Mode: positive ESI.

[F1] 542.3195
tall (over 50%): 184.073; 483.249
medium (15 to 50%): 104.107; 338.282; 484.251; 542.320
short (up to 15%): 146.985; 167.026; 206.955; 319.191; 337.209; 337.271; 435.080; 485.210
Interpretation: The ion is C26H50NNaO7P+. Class: Glycerophospholipids. (p = 0.97). Retention 380 s.
Annotated peaks: 104.107 = C5H14NO+ | 146.985 = C4H4O4P+ | 337.271 = C19H38NaO3+ | 483.249 = C23H41NaO7P+ loss of C3H9N | 542.320 = C26H50NNaO7P+ (precursor)

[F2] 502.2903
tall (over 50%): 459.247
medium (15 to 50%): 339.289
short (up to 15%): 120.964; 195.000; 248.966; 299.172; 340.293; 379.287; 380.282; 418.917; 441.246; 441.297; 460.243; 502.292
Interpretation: C23H46NO7P, [M+Na]+: LPE 18:1 or an isomer (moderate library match). Retention 399 s.
Annotated peaks: 339.289 = C21H39O3+ | 459.247 = C21H41NaO7P+ loss of C2H5N | 502.292 = C23H46NNaO7P+ (precursor)

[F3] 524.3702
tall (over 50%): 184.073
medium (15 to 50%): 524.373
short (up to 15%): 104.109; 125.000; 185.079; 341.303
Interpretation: The ion is C26H55NO7P+. Class: Glycerophospholipids. (p = 1.00). Retention 431 s.
Annotated peaks: 125.000 = C2H6O4P+ | 184.073 = C5H15NO4P+ | 341.303 = C21H41O3+ | 524.373 = C26H55NO7P+ (precursor)

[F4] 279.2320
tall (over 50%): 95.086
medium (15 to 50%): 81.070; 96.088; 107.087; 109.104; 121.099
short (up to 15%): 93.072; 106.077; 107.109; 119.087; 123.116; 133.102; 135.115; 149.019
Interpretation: The ion is C18H31O2+. (p = 1.00). Retention 462 s.
Annotated peaks: 81.070 = C6H9+ | 95.086 = C7H11+ | 106.077 = C8H10+• | 133.102 = C10H13+

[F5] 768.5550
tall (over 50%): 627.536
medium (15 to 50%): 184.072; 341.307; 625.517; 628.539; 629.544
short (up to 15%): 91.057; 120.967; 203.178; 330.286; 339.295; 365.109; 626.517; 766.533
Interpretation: The ion is C43H79NO8P+. Class: Glycerophospholipids. (p = 1.00). Retention 520 s.
Annotated peaks: 184.072 = C5H15NO4P+ | 203.178 = C15H23+ | 341.307 = C24H39N+• | 626.517 = C40H68NO4+ | 627.536 = C41H71O4+

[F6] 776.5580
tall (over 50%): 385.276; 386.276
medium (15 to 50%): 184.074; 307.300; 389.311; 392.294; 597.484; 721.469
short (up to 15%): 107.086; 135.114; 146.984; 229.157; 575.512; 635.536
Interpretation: The ion is C45H79NO7P+. Class: Glycerophospholipids. (p = 0.99). Retention 533 s.
Annotated peaks: 107.086 = C8H11+ | 146.984 = C4H4O4P+ | 184.074 = C5H15NO4P+ | 307.300 = C21H39O+ | 385.276 = C25H37O3+ | 597.484 = C32H70O7P+

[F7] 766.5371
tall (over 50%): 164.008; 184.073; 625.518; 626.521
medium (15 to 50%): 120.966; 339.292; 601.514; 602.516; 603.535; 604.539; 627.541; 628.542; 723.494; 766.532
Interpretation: The ion is C43H77NO8P+. Class: Glycerophospholipids. (p = 0.95). Retention 557 s.
Annotated peaks: 184.073 = C5H15NO4P+ | 339.292 = C24H37N+• | 602.516 = C38H68NO4+ | 603.535 = C39H71O4+ | 625.518 = C41H69O4+ | 723.494 = C41H72O8P+ loss of C2H5N | 766.532 = C43H77NO8P+ (precursor)

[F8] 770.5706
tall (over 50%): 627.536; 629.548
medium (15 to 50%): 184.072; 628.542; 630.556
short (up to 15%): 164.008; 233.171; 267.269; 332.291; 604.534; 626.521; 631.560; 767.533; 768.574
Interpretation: The ion is C43H81NO8P+. Class: Glycerophospholipids. (p = 0.99). Retention 581 s.
Annotated peaks: 267.269 = C18H35O+ | 627.536 = C41H71O4+ | 629.548 = C41H73O4+ | 630.556 = C37H77NO4P+

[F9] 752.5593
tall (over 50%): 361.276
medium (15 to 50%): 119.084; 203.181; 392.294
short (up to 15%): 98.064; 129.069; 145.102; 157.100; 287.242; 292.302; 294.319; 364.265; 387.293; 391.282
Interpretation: The ion is C43H79NO7P+. (p = 1.00). Retention 592 s.
Annotated peaks: 129.069 = C10H9+ | 145.102 = C11H13+ | 364.265 = C25H34NO+ | 387.293 = C28H37N+•

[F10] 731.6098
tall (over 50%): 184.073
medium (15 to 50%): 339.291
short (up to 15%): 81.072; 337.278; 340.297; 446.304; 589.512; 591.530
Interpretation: The ion is C41H84N2O6P+. Class: Sphingolipids. (p = 1.00). Retention 607 s.
Annotated peaks: 184.073 = C5H15NO4P+ | 446.304 = C23H45NO5P+

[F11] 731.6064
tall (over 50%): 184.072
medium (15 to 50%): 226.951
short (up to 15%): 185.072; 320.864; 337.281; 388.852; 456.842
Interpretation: Level 3: SM 36:1;O2 | C41H83N2O6P | [M+H]+. Sum composition; the individual chains are not resolved. Retention 730 s.
Annotated peaks: 184.072 = C5H15NO4P+

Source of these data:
Organism: Homo sapiens
Mass spectrometer: maXis
Material: breast milk
Method: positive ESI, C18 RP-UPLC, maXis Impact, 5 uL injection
Extract: methanol-water (4:1)
Clinical group: healthy
Accession: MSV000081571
